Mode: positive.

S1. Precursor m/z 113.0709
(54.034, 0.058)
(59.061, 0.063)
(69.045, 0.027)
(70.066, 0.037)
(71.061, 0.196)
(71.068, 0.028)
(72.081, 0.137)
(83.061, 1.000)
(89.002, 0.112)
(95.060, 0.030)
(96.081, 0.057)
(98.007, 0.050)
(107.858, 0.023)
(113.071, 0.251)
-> Ion C5H9N2O+, likely [M+H]+ of C5H8N2O; structure open. RT = 3.9 min.
Peaks: 54.034 = C3H4N+ loss of C2H5NO | 59.061 = C2H7N2+ loss of C3H2O | 71.061 = C3H7N2+ loss of C2H2O | 83.061 = C4H7N2+ loss of CH2O | 113.071 = C5H9N2O+ precursor

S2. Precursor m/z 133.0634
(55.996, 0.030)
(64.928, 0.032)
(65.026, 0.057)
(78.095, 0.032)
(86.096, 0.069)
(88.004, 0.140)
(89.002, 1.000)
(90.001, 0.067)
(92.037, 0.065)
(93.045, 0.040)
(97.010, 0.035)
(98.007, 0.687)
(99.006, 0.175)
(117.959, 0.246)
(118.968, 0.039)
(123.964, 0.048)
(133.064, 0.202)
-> Unassigned. RT = 4.0 min

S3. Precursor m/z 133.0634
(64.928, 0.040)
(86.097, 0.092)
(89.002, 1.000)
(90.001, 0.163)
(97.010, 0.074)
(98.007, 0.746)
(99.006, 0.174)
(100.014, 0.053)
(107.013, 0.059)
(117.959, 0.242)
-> Unknown. RT = 4.2 min

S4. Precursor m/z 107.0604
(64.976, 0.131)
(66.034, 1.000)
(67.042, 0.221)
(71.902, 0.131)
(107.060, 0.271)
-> Ion formula C6H7N2+; adduct and structure open. RT = 4.4 min.
Peaks: 66.034 = C4H4N+ loss of C2H3N | 107.060 = C6H7N2+ precursor

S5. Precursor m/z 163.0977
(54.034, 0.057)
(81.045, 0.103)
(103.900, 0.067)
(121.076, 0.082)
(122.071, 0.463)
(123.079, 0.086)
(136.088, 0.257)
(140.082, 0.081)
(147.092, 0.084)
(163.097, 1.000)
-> Ion formula C8H11N4+; adduct and structure open. RT = 4.7 min.
Peaks: 54.034 = C3H4N+ | 81.045 = C4H5N2+ loss of C4H6N2 | 121.076 = C7H9N2+ loss of CH2N2 | 122.071 = C6H8N3+ loss of C2H3N | 123.079 = C6H9N3+• | 136.088 = C7H10N3+ loss of HCN | 163.097 = C8H11N4+ precursor

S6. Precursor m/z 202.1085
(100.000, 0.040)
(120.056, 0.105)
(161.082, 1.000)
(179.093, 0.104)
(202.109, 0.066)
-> Ion formula C10H12N5+; adduct and structure open. RT = 4.9 min.
Peaks: 120.056 = C6H6N3+ loss of C4H6N2 | 161.082 = C8H9N4+ loss of C2H3N | 202.109 = C10H12N5+ precursor

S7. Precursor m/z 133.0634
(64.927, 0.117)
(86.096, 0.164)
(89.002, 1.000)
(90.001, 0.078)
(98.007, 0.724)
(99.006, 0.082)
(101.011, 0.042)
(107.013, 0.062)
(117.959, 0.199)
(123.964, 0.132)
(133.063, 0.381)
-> No annotation. RT = 5.2 min

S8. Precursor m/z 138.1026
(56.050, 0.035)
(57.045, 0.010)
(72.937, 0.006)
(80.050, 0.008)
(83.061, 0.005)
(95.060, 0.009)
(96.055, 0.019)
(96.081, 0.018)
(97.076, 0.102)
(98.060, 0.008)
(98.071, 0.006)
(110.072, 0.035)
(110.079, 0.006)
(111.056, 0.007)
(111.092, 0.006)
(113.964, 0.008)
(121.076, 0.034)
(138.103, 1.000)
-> Ion formula C7H12N3+; adduct and structure open. RT = 5.7 min.
Peaks: 56.050 = C3H6N+ loss of C4H6N2 | 57.045 = C2H5N2+ loss of C5H7N | 80.050 = C5H6N+ loss of C2H6N2 | 83.061 = C4H7N2+ loss of C3H5N | 95.060 = C5H7N2+ loss of C2H5N | 96.055 = C4H6N3+ loss of C3H6 | 96.081 = C6H10N+ loss of CH2N2 | 97.076 = C5H9N2+ loss of C2H3N | 98.071 = C4H8N3+ loss of C3H4 | 110.072 = C5H8N3+ loss of C2H4 | 111.092 = C6H11N2+ loss of HCN | 121.076 = C7H9N2+ loss of NH3 | 138.103 = C7H12N3+ precursor

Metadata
Sample origin: Rattus norvegicus
Mass spectrometer: maXis
Method: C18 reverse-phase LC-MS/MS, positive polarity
Material: feces
Data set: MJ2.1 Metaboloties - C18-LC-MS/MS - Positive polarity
